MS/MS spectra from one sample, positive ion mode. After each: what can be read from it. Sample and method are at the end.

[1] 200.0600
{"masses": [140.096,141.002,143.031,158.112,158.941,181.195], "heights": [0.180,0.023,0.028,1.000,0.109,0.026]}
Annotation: Not annotated. Eluted at 897 s.

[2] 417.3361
{"masses": [91.054,105.034,109.101,175.112,191.107,193.101,219.211,269.190,273.185,287.201,321.148,339.159,343.102,363.305,381.315,399.197,399.326,417.336], "heights": [0.052,0.096,0.055,0.073,0.218,0.048,0.055,0.047,0.064,0.181,0.068,0.061,0.074,0.061,0.277,0.066,0.945,1.000], "ion": ["C7H7+","C7H5O+","C8H13+","C12H15O+","C12H15O2+","C15H13+","C16H27+","","C18H25O2+","C19H27O2+","","","","C27H39+ (loss of 3 H2O)","C27H41O+ (loss of 2 H2O)","","C27H43O2+ (loss of H2O)","precursor"]}
Annotation: Composition C27H45O3+; not identified further. Likely class: Steroids and steroid derivatives. Estimated probability 1.00. Eluted at 899 s.

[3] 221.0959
{"masses": [91.054,105.034,115.054,128.062,143.049,143.085,147.080,151.075,165.091,175.112,178.077,193.101,193.122,203.086,203.143,221.096], "heights": [0.013,0.011,0.032,0.007,0.015,0.012,0.009,0.011,0.012,0.006,0.023,0.133,0.005,0.025,0.010,1.000], "ion": ["C7H7+","C7H5O+","C9H7+","","C10H7O+ (loss of C6H6)","","","","","","C14H10+•","C15H13+ (loss of CO)","","C16H11+ (loss of H2O)","","precursor"]}
Annotation: Composition C16H13O+; not identified further. Estimated probability 1.00. Eluted at 953 s.

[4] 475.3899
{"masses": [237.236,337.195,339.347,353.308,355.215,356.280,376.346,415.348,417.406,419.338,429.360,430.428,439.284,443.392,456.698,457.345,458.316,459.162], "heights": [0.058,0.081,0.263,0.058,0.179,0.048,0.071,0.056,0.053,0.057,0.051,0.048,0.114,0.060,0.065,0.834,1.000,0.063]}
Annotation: Not annotated. Eluted at 959 s.

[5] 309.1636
{"masses": [91.054,105.034,105.070,117.070,129.070,153.070,167.085,169.101,171.117,181.101,191.085,193.101,205.101,216.093,217.101,218.109,231.117,309.165], "heights": [0.541,0.123,0.353,0.198,0.248,0.276,0.137,0.046,0.045,0.063,0.038,0.153,0.537,0.062,0.191,0.197,0.964,1.000], "ion": ["C7H7+","","C8H9+","C9H9+","C10H9+","C12H9+","C13H11+","C13H13+","C13H15+","C14H13+","","C15H13+","C16H13+","","C17H13+ (loss of C7H8)","C17H14+•","C18H15+ (loss of C6H6)","precursor"]}
Annotation: Composition C24H21+; not identified further. Estimated probability 1.00. Eluted at 960 s.

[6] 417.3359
{"masses": [95.086,97.065,109.065,109.101,177.127,191.179,205.195,215.143,229.158,255.174,269.190,271.205,297.221,325.253,363.305,381.315,399.326,417.336], "heights": [0.048,0.260,0.044,0.070,0.274,0.047,0.076,0.047,0.050,0.067,0.329,0.067,0.052,0.091,0.076,1.000,0.173,0.803], "ion": ["C7H11+","C6H9O+","C7H9O+","C8H13+","C12H17O+","C14H23+","C15H25+","C15H19O+","C16H21O+","","","C19H27O+","","","C27H39+ (loss of 3 H2O)","C27H41O+ (loss of 2 H2O)","C27H43O2+ (loss of H2O)","precursor"]}
Annotation: C27H45O3+; most likely C27H44O3 as [M+H]+. No structure assigned. Likely class: Steroids and steroid derivatives. Estimated probability 0.76. Eluted at 963 s.

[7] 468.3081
{"masses": [104.107,184.073,258.110,285.242,450.298,468.308], "heights": [0.535,1.000,0.026,0.031,0.100,0.234], "ion": ["C5H14NO+","C5H15NO4P+","","","C22H45NO6P+ (loss of H2O)","precursor"]}
Annotation: Fragments are those of a lysophosphatidylcholine. Mass fits LPC 14:0, C22H46NO7P, as [M+H]+. Eluted at 964 s.

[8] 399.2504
{"masses": [91.054,97.065,98.984,101.096,117.070,125.000,143.010,167.085,177.127,193.101,199.073,217.101,225.088,243.099,299.162,381.315,399.246], "heights": [0.043,0.027,0.122,0.207,0.029,0.060,0.194,0.027,0.066,0.074,1.000,0.055,0.020,0.040,0.237,0.135,0.021], "ion": ["","","H4O4P+","C6H13O+","","C2H6O4P+","C2H8O5P+","","","","C6H16O5P+","","C8H18O5P+","C8H20O6P+","C12H28O6P+","","precursor"]}
Annotation: Tentative: Tri(butoxyethyl)phosphate (C18H39O7P, [M+H]+), CCCCOCCOP(=O)(OCCOCCCC)OCCOCCCC, or a close isomer. Belongs to Organic acids and derivatives / Organic phosphoric acids and derivatives. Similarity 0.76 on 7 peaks. Eluted at 974 s.

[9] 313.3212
{"masses": [91.054,105.034,107.049,130.159,135.080,142.159,149.060,172.169,184.169,191.107,193.101,201.196,209.096,217.101,313.321], "heights": [0.033,0.085,0.013,0.020,0.013,0.541,0.037,0.571,0.014,0.036,0.035,0.013,0.016,0.017,1.000], "ion": ["C7H7+","","","","","C9H20N+","","C10H22NO+","","","","","","","precursor"]}
Annotation: C19H41N2O+; most likely C19H40N2O as [M+H]+. No structure assigned. Likely class: Carboxylic acids and derivatives. Estimated probability 0.98. Eluted at 987 s.
Candidates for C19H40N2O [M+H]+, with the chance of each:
CCCCCCCCNCCC(=O)NCCCCCCCC (in silico): 0.10
other: 0.90

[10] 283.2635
{"masses": [91.054,95.086,97.101,109.101,111.117,119.086,121.101,123.117,135.117,137.132,149.133,151.148,163.148,177.164,205.195,227.070,247.243,283.265], "heights": [0.508,0.624,0.379,0.606,0.467,0.257,0.429,1.000,0.256,0.568,0.271,0.433,0.350,0.299,0.242,0.343,0.234,0.680], "ion": ["C7H7+","C7H11+","C7H13+","C8H13+","C8H15+","C9H11+","C9H13+","C9H15+","C10H15+","C10H17+","C11H17+","C11H19+","","","C15H25+ (loss of C3H10O2)","","C18H31+ (loss of 2 H2O)","precursor"]}
Annotation: C18H35O2+; most likely C18H34O2 as [M+H]+. No structure assigned. Estimated probability 0.89. Eluted at 996 s.

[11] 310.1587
{"masses": [91.054,106.065,167.086,168.089,191.085,219.104,220.108,232.112,293.133,310.159], "heights": [0.051,0.008,0.059,0.008,0.014,0.103,0.019,0.015,0.007,1.000], "ion": ["C7H7+","C7H8N+","C13H11+","","C15H11+","C16H13N+•","","C17H14N+ (loss of C6H6)","C23H17+ (loss of NH3)","precursor"]}
Annotation: C23H20N+; most likely C23H19N as [M+H]+. No structure assigned. Estimated probability 0.93. Eluted at 1007 s.

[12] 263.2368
{"masses": [95.086,105.034,109.101,121.101,123.117,132.138,133.101,135.080,135.117,147.117,149.132,161.132,163.148,175.112,179.107,207.138,245.226,263.237], "heights": [0.095,0.117,0.106,0.054,0.092,0.165,0.042,0.044,0.050,0.047,0.050,0.045,0.044,0.091,0.042,0.042,0.294,1.000], "ion": ["C7H11+","","C8H13+","C9H13+","C9H15+","","C10H13+","C9H11O+","C10H15+","C11H15+","C11H17+","C12H17+","C12H19+","","","","C18H29+ (loss of H2O)","precursor"]}
Annotation: Composition C18H31O+; not identified further. Estimated probability 1.00. Eluted at 1049 s.

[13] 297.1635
{"masses": [91.054,105.070,117.070,129.070,141.070,167.085,181.101,193.101,205.101,219.117,297.164], "heights": [1.000,0.033,0.035,0.144,0.030,0.109,0.244,0.371,0.496,0.358,0.110], "ion": ["C7H7+","","","C10H9+","","C13H11+","C14H13+","C15H13+","C16H13+ (loss of C7H8)","C17H15+ (loss of C6H6)","precursor"]}
Annotation: Composition C23H21+; not identified further. Estimated probability 0.94. Eluted at 1050 s.

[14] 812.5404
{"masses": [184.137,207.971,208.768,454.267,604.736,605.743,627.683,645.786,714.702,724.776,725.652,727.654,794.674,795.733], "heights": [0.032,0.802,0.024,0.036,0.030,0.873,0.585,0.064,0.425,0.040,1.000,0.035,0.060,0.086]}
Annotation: Unknown. Eluted at 1077 s.

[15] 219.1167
{"masses": [91.054,141.070,149.060,178.078,191.085,204.093,219.117], "heights": [0.181,0.015,0.007,0.025,0.029,0.024,1.000], "ion": ["C7H7+","C11H9+ (loss of C6H6)","","C14H10+•","C15H11+ (loss of C2H4)","C16H12+•","precursor"]}
Annotation: Tentative composition C17H15+. Estimated probability 0.51. Eluted at 1092 s.

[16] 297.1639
{"masses": [91.054,95.086,97.101,105.034,105.070,109.101,117.070,123.117,129.070,137.133,141.070,167.086,181.101,193.101,205.101,219.080,219.117,279.231], "heights": [1.000,0.037,0.021,0.023,0.048,0.042,0.033,0.024,0.116,0.030,0.027,0.090,0.187,0.354,0.424,0.059,0.271,0.022], "ion": ["C7H7+","","","","C8H9+","C8H13+","","","C10H9+","","","C13H11+","C14H13+","C15H13+","C16H13+ (loss of C7H8)","","C17H15+ (loss of C6H6)",""]}
Annotation: Composition C23H21+; not identified further. Estimated probability 0.94. Eluted at 1116 s.

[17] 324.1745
{"masses": [91.054,156.081,232.112,233.120,324.175], "heights": [0.027,0.020,0.833,0.555,1.000], "ion": ["","","C17H14N+ (loss of C7H8)","C17H15N+•","precursor"]}
Annotation: Composition C24H22N+; not identified further. Estimated probability 0.99. Eluted at 1127 s.

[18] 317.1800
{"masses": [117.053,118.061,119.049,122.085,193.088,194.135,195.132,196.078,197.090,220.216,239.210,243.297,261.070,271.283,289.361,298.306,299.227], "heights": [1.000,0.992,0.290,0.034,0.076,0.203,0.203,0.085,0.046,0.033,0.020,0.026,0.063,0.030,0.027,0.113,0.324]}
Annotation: Unknown. Eluted at 1148 s.

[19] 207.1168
{"masses": [91.054,129.070,178.078,179.086,207.117], "heights": [0.174,0.701,0.063,0.062,1.000], "ion": ["C7H7+","C10H9+ (loss of C6H6)","","C14H11+ (loss of C2H4)","precursor"]}
Annotation: Composition C16H15+; not identified further. Estimated probability 1.00. Eluted at 1157 s.

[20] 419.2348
{"masses": [91.054,105.034,105.070,109.101,117.070,123.080,123.117,135.080,251.047,307.109,331.294,360.838,363.171,401.303], "heights": [0.050,0.079,0.153,0.025,0.150,0.033,0.028,0.021,0.341,1.000,0.044,0.022,0.864,0.067], "ion": ["C7H7+","C7H5O+","C8H9+","","C9H9+","","","","C12H12O4P+","C16H20O4P+","","","C20H28O4P+ (loss of C4H8)",""]}
Annotation: C24H36O4P+; most likely C24H35O4P as [M+H]+. No structure assigned. Likely class: Organic phosphoric acids and derivatives. Estimated probability 0.94. Eluted at 1168 s.
Candidates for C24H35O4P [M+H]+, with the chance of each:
CC(C)(C)c1ccc(OP(=O)(O)Oc2ccccc2C(C)(C)C)c(C(C)(C)C)c1: 0.19
CC(C)(C)c1ccc(OP(=O)(O)Oc2ccc(C(C)(C)C)cc2C(C)(C)C)cc1 (in silico): 0.05
other: 0.76

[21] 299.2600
{"masses": [91.054,95.086,97.101,105.033,109.101,111.117,121.101,123.117,149.133,167.086,175.148,179.143,221.096,240.240,245.226,263.237,271.282,281.133], "heights": [0.303,0.289,0.584,0.549,0.292,0.435,0.248,0.253,0.263,0.238,0.272,0.228,0.359,0.255,0.787,1.000,0.411,0.277], "ion": ["C7H7+","C7H11+","C7H13+","","C8H13+","C8H15+","C9H13+","C9H15+","C11H17+","","","","","","C18H29+ (loss of 3 H2O)","C18H31O+ (loss of 2 H2O)","",""]}
Annotation: Composition C18H35O3+; not identified further. Estimated probability 1.00. Eluted at 1185 s.

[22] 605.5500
{"masses": [93.070,95.086,97.101,107.085,109.101,111.117,121.101,123.117,135.117,137.132,149.132,151.148,163.148,165.164,247.242,265.252,267.268,605.549], "heights": [0.076,0.596,0.345,0.075,0.416,0.216,0.225,0.209,0.233,0.089,0.109,0.069,0.049,0.052,0.109,0.210,0.089,1.000], "ion": ["C7H9+","C7H11+","C7H13+","C8H11+","C8H13+","C8H15+","C9H13+","C9H15+","C10H15+","C10H17+","C11H17+","C11H19+","C12H19+","C12H21+","C18H31+","C18H33O+","C18H35O+","precursor"]}
Annotation: Composition C39H73O4+; not identified further. Likely class: Glycerolipids. Estimated probability 1.00. Eluted at 1238 s.

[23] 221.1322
{"masses": [91.054,105.034,105.070,115.054,128.062,129.070,143.049,143.085,179.086,193.101,203.085,221.132], "heights": [0.545,0.031,1.000,0.051,0.022,0.610,0.043,0.466,0.059,0.103,0.037,0.441], "ion": ["C7H7+","","C8H9+","C9H7+","","C10H9+ (loss of C7H8)","","C11H11+ (loss of C6H6)","C14H11+ (loss of C3H6)","C15H13+ (loss of C2H4)","","precursor"]}
Annotation: Composition C17H17+; not identified further. Estimated probability 1.00. Eluted at 1254 s.

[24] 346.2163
{"masses": [91.054,105.070,117.070,129.070,131.085,167.085,174.148,181.100,193.100,207.117,208.120,216.192,233.133,328.199,328.323], "heights": [0.534,0.036,0.897,0.294,0.063,0.023,0.026,0.041,0.070,1.000,0.124,0.020,0.028,0.025,0.025], "ion": ["C7H7+","","C9H9+","C10H9+","C10H11+","","","C14H13+","C15H13+","C16H15+","","","","",""]}
Annotation: Tentative composition C24H28NO+. Estimated probability 0.60. Eluted at 1274 s.

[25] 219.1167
{"masses": [91.054,107.086,109.101,121.101,135.080,135.117,141.070,149.060,149.132,163.148,173.096,178.078,191.085,201.128,203.085,204.093,217.102,219.117], "heights": [0.262,0.014,0.010,0.022,0.032,0.022,0.339,0.031,0.021,0.018,0.012,0.063,0.108,0.016,0.012,0.216,0.011,1.000], "ion": ["C7H7+","","","","","","C11H9+ (loss of C6H6)","","","","","C14H10+•","C15H11+ (loss of C2H4)","","","C16H12+•","","precursor"]}
Annotation: Tentative composition C17H15+. Estimated probability 0.51. Eluted at 1283 s.

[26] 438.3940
{"masses": [95.085,109.101,111.117,123.117,135.117,147.117,149.133,179.179,203.179,215.181,255.210,257.226,259.240,271.243,273.221,285.257,367.336,385.346], "heights": [0.069,0.099,0.070,0.054,0.084,0.058,0.051,0.086,0.076,0.048,0.055,0.112,0.051,0.057,0.186,0.112,0.610,1.000], "ion": ["C7H11+","C8H13+","C8H15+","C9H15+","C10H15+","C11H15+","C11H17+","C13H23+","C15H23+","C16H23+","","","","","","","C27H43+ (loss of H9NO3)","C27H45O+ (loss of 2 H2O + NH3)"]}
Annotation: C27H52NO3+; most likely C27H48O3 as [M+NH4]+. No structure assigned. Likely class: Steroids and steroid derivatives. Estimated probability 0.80. Eluted at 1287 s.
Candidates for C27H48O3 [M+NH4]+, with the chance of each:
Cholestane-3,5,6-triol, CC(C)CCCC(C)C1CCC2C3CC(O)C4(O)CC(O)CCC4(C)C3CCC12C: 0.07
5beta-Cholestane-3beta,7alpha,25-triol, CC(CCCC(C)(C)O)C1CCC2C3C(O)CC4CC(O)CCC4(C)C3CCC12C: 0.04
5beta-cholestane-3alpha,7alpha,12alpha-triol, CC(C)CCCC(C)C1CCC2C3C(O)CC4CC(O)CCC4(C)C3CC(O)C12C: 0.04
other: 0.85

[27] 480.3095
{"masses": [95.086,121.101,265.252,308.295,339.289,420.259], "heights": [0.022,0.020,0.033,0.022,1.000,0.063], "ion": ["","","","","C21H39O3+",""]}
Annotation: Lipid: LPE 18:1 (C23H46NO7P, [M+H]+). Double-bond position and branching are not determined. Eluted at 1289 s.

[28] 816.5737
{"masses": [95.086,114.921,123.116,131.855,184.073,185.077,211.213,288.030,341.303,342.192,531.054,631.565,678.775], "heights": [0.157,0.062,0.072,0.056,1.000,0.118,0.061,0.075,0.076,0.061,0.067,0.202,0.077], "ion": ["C7H11+","","C9H15+","","C5H15NO4P+","","","","","C17H28NO6+","","C41H75O4+",""]}
Annotation: C44H83NO10P+; most likely C44H82NO10P as [M+H]+. No structure assigned. Likely class: Glycerophospholipids. Estimated probability 0.95. Eluted at 1306 s.

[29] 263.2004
{"masses": [97.101,105.034,107.049,123.117,132.138,133.065,135.080,147.080,149.096,151.075,161.096,163.112,165.091,175.112,179.107,189.127,245.190,263.201], "heights": [0.047,0.013,0.016,0.057,0.068,0.010,0.132,0.037,0.066,0.098,0.036,0.019,0.112,0.107,0.025,0.038,0.023,1.000], "ion": ["C7H13+","C7H5O+","C7H7O+","C9H15+","","C9H9O+","C9H11O+","C10H11O+","C10H13O+","C9H11O2+","C11H13O+","C11H15O+","C10H13O2+ (loss of C7H14)","C12H15O+ (loss of C5H12O)","C11H15O2+ (loss of C6H12)","C13H17O+ (loss of C4H10O)","C17H25O+ (loss of H2O)","precursor"]}
Annotation: Composition C17H27O2+; not identified further. Estimated probability 0.99. Eluted at 1310 s.

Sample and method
Source: Homo sapiens
Acquired on: LTQ Orbitrap Velos
Study design: Lipidomics of primary human airway epithelial cells infected with recombinant icMERS-CoV or mock-treated, sampled over a 0 to 48 h time course. The design compares infected with time-matched mock cells to define the host lipid response.
Time: 12 h
Extract: MPLEx chloroform/methanol, lipid phase
Material: primary human airway epithelial cells
Treatment: icMERS-CoV infection
Method: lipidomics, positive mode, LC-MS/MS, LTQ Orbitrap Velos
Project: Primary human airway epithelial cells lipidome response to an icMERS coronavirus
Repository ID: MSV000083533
